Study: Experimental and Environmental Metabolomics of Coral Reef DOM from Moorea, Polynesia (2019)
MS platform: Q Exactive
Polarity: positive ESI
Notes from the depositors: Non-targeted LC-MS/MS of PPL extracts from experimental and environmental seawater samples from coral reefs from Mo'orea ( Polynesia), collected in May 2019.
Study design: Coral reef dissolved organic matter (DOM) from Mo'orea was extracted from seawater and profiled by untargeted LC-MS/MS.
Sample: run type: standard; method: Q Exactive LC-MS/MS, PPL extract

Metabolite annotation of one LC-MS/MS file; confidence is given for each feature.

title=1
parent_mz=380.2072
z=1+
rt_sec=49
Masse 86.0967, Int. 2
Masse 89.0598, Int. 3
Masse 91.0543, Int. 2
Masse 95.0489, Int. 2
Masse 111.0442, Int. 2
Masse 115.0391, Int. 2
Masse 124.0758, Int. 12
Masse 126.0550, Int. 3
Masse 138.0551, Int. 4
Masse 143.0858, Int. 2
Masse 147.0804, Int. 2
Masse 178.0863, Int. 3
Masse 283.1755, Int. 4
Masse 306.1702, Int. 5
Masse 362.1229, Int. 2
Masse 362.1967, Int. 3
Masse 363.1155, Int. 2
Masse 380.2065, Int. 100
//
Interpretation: Ion formula probably C20H30NO6+.
Fragment ions: m/z 86.0967 C5H12N+; m/z 89.0598 C4H9O2+; m/z 91.0543 C7H7+; m/z 95.0489 C6H7O+; m/z 111.0442 C6H7O2+; m/z 115.0391 C5H7O3+; m/z 124.0758 C7H10NO+; m/z 126.0550 C6H8NO2+; m/z 138.0551 C7H8NO2+; m/z 143.0858 C11H11+; m/z 147.0804 C10H11O+; m/z 178.0863 C10H12NO2+; m/z 306.1702 C17H24NO4+ (loss of C3H6O2); m/z 362.1967 C20H28NO5+ (loss of H2O); m/z 380.2065 precursor

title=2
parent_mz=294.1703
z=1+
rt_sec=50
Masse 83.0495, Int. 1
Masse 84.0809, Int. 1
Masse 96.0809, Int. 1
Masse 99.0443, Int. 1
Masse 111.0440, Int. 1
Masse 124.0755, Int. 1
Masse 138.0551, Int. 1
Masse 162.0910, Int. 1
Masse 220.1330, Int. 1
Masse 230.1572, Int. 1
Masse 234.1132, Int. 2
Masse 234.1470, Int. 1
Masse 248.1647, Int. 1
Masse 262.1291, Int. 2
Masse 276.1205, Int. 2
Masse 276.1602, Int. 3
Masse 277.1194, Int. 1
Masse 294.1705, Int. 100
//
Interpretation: The ion is C16H24NO4+.
Fragment ions: m/z 83.0495 C5H7O+; m/z 84.0809 C5H10N+; m/z 96.0809 C6H10N+; m/z 99.0443 C5H7O2+; m/z 111.0440 C6H7O2+; m/z 124.0755 C7H10NO+; m/z 138.0551 C7H8NO2+; m/z 162.0910 C10H12NO+; m/z 220.1330 C13H18NO2+ (loss of C3H6O2); m/z 234.1132 C13H16NO3+ (loss of C3H8O); m/z 248.1647 C15H22NO2+ (loss of CH2O2); m/z 276.1602 C16H22NO3+ (loss of H2O); m/z 294.1705 precursor

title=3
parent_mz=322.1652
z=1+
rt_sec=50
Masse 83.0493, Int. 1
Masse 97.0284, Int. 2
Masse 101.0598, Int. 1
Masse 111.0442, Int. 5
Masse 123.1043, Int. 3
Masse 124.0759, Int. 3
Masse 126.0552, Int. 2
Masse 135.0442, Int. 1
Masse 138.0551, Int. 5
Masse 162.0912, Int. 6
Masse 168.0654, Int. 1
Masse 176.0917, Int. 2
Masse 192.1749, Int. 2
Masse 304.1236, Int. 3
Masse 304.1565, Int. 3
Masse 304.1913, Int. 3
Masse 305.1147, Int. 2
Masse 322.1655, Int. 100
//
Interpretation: Likely formula C17H23NO5 ([M+H]+, ion C17H24NO5+).
Fragment ions: m/z 83.0493 C5H7O+; m/z 97.0284 C5H5O2+; m/z 101.0598 C5H9O2+; m/z 111.0442 C6H7O2+; m/z 124.0759 C7H10NO+; m/z 126.0552 C6H8NO2+; m/z 135.0442 C8H7O2+; m/z 138.0551 C7H8NO2+; m/z 162.0912 C10H12NO+; m/z 168.0654 C8H10NO3+; m/z 176.0917 C7H14NO4+; m/z 192.1749 C13H22N+; m/z 322.1655 precursor
